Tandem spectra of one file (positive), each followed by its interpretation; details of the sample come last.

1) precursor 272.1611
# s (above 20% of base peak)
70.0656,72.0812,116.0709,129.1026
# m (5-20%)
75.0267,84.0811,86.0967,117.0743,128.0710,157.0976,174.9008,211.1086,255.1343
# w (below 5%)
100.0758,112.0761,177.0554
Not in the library, but it fragments like Valylproline (CC(C)C(N)C(=O)N1CCCC1C(=O)O) offset by +57.0215 = +C2H3NO. 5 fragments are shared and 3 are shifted. Formula C12H21N3O4, [M+H]+. The link is tentative. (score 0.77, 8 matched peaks). It comes off at 1.2 min.
Peak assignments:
  70.0656 C4H8N+
  72.0812 C4H10N+
  84.0811 C5H10N+
  86.0967 C5H12N+
  112.0761 C6H10NO+
  116.0709 C5H10NO2+
  129.1026 C6H13N2O+

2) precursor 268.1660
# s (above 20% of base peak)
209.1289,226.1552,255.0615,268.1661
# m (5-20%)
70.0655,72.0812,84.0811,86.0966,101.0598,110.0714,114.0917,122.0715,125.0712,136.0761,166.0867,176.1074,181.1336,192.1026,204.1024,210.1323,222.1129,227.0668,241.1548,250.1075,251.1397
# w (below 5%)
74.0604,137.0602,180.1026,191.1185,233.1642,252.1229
Best ion formula, uncertain: C13H22N3O3+. Confidence 0.88. It comes off at 1.2 min.
Peak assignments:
  70.0655 C4H8N+
  72.0812 C4H10N+
  74.0604 C3H8NO+
  84.0811 C5H10N+
  86.0966 C5H12N+
  101.0598 C5H9O2+
  110.0714 C5H8N3+
  114.0917 C6H12NO+
  122.0715 C6H8N3+
  125.0712 C6H9N2O+
  136.0761 C8H10NO+
  137.0602 C8H9O2+
  166.0867 C9H12NO2+
  176.1074 C11H14NO+ (C2H8N2O2 lost)
  180.1026 C10H14NO2+ (C3H8N2O lost)
  181.1336 C10H17N2O+ (C3H5NO2 lost)
  191.1185 C11H15N2O+ (C2H7NO2 lost)
  192.1026 C11H14NO2+ (C2H8N2O lost)
  204.1024 C12H14NO2+ (CH8N2O lost)
  209.1289 C11H17N2O2+ (C2H5NO lost)
  222.1129 C12H16NO3+ (CH6N2 lost)
  226.1552 C11H20N3O2+ (C2H2O lost)
  241.1548 C12H21N2O3+ (HCN lost)
  251.1397 C13H19N2O3+ (NH3 lost)
  268.1661 C13H22N3O3+ precursor

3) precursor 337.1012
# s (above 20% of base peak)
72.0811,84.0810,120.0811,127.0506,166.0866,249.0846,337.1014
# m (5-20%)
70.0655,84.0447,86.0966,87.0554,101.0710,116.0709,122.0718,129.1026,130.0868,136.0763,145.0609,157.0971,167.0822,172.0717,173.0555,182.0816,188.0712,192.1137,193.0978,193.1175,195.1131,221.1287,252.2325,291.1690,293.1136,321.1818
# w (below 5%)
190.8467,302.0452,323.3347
C13H18N2NaO7+; most likely C13H18N2O7 as [M+Na]+. No structure assigned. Another ion of the same compound would help confirm this. Confidence 0.92. It comes off at 1.2 min.
Peak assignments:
  70.0655 C4H8N+
  72.0811 C4H10N+
  84.0447 C4H6NO+
  84.0810 C5H10N+
  86.0966 C5H12N+
  87.0554 C3H7N2O+
  101.0710 C4H9N2O+
  116.0709 C5H10NO2+
  120.0811 C8H10N+
  127.0506 C5H7N2O2+
  129.1026 C6H13N2O+
  130.0868 C6H12NO2+
  136.0763 C8H10NO+
  145.0609 C5H9N2O3+
  157.0971 C7H13N2O2+
  166.0866 C9H12NO2+
  167.0822 C8H11N2O2+
  173.0555 C6H9N2O4+
  182.0816 C9H12NO3+
  188.0712 C11H10NO2+
  193.0978 C10H13N2O2+
  195.1131 C10H15N2O2+
  249.0846 C10H14N2NaO4+ (C3H4O3 lost)
  337.1014 C13H18N2NaO7+ precursor

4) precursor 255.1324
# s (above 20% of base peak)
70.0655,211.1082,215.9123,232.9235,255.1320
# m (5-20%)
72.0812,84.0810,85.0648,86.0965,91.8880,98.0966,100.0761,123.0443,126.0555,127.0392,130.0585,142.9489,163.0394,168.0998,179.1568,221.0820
Ion formula C10H20N2NaO4+; adduct and structure open. Another ion of the same compound would help confirm this. Confidence 0.93. It comes off at 1.8 min.
Peak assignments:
  70.0655 C4H8N+
  72.0812 C4H10N+
  84.0810 C5H10N+
  85.0648 C5H9O+
  86.0965 C5H12N+
  98.0966 C6H12N+
  100.0761 C5H10NO+
  123.0443 C7H7O2+
  126.0555 C6H8NO2+
  127.0392 C6H7O3+
  168.0998 C7H15NNaO2+ (C3H5NO2 lost)
  255.1320 C10H20N2NaO4+ precursor

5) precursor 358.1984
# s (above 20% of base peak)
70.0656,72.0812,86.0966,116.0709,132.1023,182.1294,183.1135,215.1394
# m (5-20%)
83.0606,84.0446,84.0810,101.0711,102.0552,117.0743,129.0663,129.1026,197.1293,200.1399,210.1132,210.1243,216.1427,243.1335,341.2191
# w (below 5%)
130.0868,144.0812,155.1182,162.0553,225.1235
C16H28N3O6+; most likely C16H27N3O6 as [M+H]+. No structure assigned. Class: Carboxylic acids and derivatives. Confidence 0.94. It comes off at 2.0 min.
Possible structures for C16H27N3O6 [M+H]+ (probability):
  Glu-Ile-Pro, CCC(C)C(NC(=O)C(N)CCC(=O)O)C(=O)N1CCCC1C(=O)O, p=23%
  Glu-Leu-Pro, CC(C)CC(NC(=O)C(N)CCC(=O)O)C(=O)N1CCCC1C(=O)O, p=11%
  something else, p=66%
Peak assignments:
  70.0656 C4H8N+
  72.0812 C4H10N+
  83.0606 C4H7N2+
  84.0446 C4H6NO+
  84.0810 C5H10N+
  86.0966 C5H12N+
  101.0711 C4H9N2O+
  102.0552 C4H8NO2+
  116.0709 C5H10NO2+
  129.0663 C5H9N2O2+
  129.1026 C6H13N2O+
  130.0868 C6H12NO2+
  132.1023 C6H14NO2+
  144.0812 C10H10N+
  155.1182 C8H15N2O+
  162.0553 C9H8NO2+
  182.1294 C9H16N3O+
  183.1135 C9H15N2O2+
  197.1293 C10H17N2O2+
  200.1399 C9H18N3O2+
  210.1132 C11H16NO3+
  210.1243 C10H16N3O2+
  215.1394 C10H19N2O3+
  225.1235 C11H17N2O3+

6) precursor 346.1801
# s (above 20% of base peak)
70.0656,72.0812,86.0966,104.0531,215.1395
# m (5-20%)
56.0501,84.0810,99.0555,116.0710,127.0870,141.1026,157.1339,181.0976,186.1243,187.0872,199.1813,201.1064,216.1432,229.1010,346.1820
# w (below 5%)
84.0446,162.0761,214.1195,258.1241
C15H28N3O4S+; most likely C15H27N3O4S as [M+H]+. No structure assigned. Confidence 0.98. It comes off at 2.1 min.
Possible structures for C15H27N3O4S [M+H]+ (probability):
  Met-Pro-Val, CSCCC(N)C(=O)N1CCCC1C(=O)NC(C(=O)O)C(C)C, p=32%
  something else, p=68%
Peak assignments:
  56.0501 C3H6N+
  70.0656 C4H8N+
  72.0812 C4H10N+
  84.0446 C4H6NO+
  84.0810 C5H10N+
  86.0966 C5H12N+
  99.0555 C4H7N2O+
  104.0531 C4H10NS+
  116.0710 C5H10NO2+
  127.0870 C6H11N2O+
  141.1026 C7H13N2O+
  157.1339 C8H17N2O+
  162.0761 C6H12NO4+
  181.0976 C9H13N2O2+
  186.1243 C8H16N3O2+
  187.0872 C11H11N2O+
  199.1813 C11H23N2O+
  201.1064 C9H17N2OS+
  214.1195 C9H16N3O3+
  215.1395 C10H19N2O3+
  229.1010 C10H17N2O2S+
  346.1820 C15H28N3O4S+ precursor

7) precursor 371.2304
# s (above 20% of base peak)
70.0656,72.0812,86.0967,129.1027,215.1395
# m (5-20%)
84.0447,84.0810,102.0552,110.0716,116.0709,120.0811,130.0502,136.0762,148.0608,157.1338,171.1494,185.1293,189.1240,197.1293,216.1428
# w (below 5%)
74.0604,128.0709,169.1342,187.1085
C17H31N4O5+; most likely C17H30N4O5 as [M+H]+. No structure assigned. Class: Polypeptides. Confidence 0.96. It comes off at 2.1 min.
Possible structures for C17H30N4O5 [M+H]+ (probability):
  CC(C)C(NC(=O)C1CCCN1C(=O)C(NC(=O)CN)C(C)C)C(=O)O (in silico), p=13%
  CCC(C)C(NC(N)=O)C(=O)N1CCCC1C(=O)NC(C(=O)O)C(C)C (in silico), p=3%
  something else, p=84%
Peak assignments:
  70.0656 C4H8N+
  72.0812 C4H10N+
  74.0604 C3H8NO+
  84.0447 C4H6NO+
  84.0810 C5H10N+
  86.0967 C5H12N+
  102.0552 C4H8NO2+
  110.0716 C5H8N3+
  116.0709 C5H10NO2+
  120.0811 C8H10N+
  128.0709 C6H10NO2+
  129.1027 C6H13N2O+
  130.0502 C5H8NO3+
  136.0762 C8H10NO+
  148.0608 C5H10NO4+
  157.1338 C8H17N2O+
  169.1342 C9H17N2O+
  171.1494 C9H19N2O+
  185.1293 C9H17N2O2+
  187.1085 C8H15N2O3+
  189.1240 C8H17N2O3+
  197.1293 C10H17N2O2+
  215.1395 C10H19N2O3+

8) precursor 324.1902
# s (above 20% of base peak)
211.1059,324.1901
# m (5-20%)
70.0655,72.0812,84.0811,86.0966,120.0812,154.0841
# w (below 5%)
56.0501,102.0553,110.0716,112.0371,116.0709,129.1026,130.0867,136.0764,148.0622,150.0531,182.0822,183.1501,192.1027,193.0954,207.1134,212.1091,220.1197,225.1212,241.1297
C14H27N3NaO4+; most likely C14H27N3O4 as [M+Na]+. No structure assigned. Confidence 0.92. It comes off at 2.2 min.
Peak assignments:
  56.0501 C3H6N+
  70.0655 C4H8N+
  72.0812 C4H10N+
  84.0811 C5H10N+
  86.0966 C5H12N+
  102.0553 C4H8NO2+
  110.0716 C5H8N3+
  112.0371 C3H7NNaO2+
  116.0709 C5H10NO2+
  120.0812 C8H10N+
  129.1026 C6H13N2O+
  130.0867 C6H12NO2+
  136.0764 C8H10NO+
  150.0531 C6H9NNaO2+
  154.0841 C6H13NNaO2+
  182.0822 C9H12NO3+
  183.1501 C10H19N2O+
  192.1027 C11H14NO2+
  193.0954 C8H14N2NaO2+
  207.1134 C11H15N2O2+
  211.1059 C8H16N2NaO3+
  225.1212 C9H18N2NaO3+ (C5H9NO lost)
  324.1901 C14H27N3NaO4+ precursor

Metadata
Species: Homo sapiens
MS platform: Q Exactive
Study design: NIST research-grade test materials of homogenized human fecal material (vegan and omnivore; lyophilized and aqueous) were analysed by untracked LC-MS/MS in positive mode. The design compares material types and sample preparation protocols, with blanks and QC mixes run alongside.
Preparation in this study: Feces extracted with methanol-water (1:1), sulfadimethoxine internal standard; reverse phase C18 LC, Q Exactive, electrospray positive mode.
Treatment: omnivore diet
Extract: methanol-water (1:1)
Method: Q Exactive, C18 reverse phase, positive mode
Material: feces
Material form: aqueous
Data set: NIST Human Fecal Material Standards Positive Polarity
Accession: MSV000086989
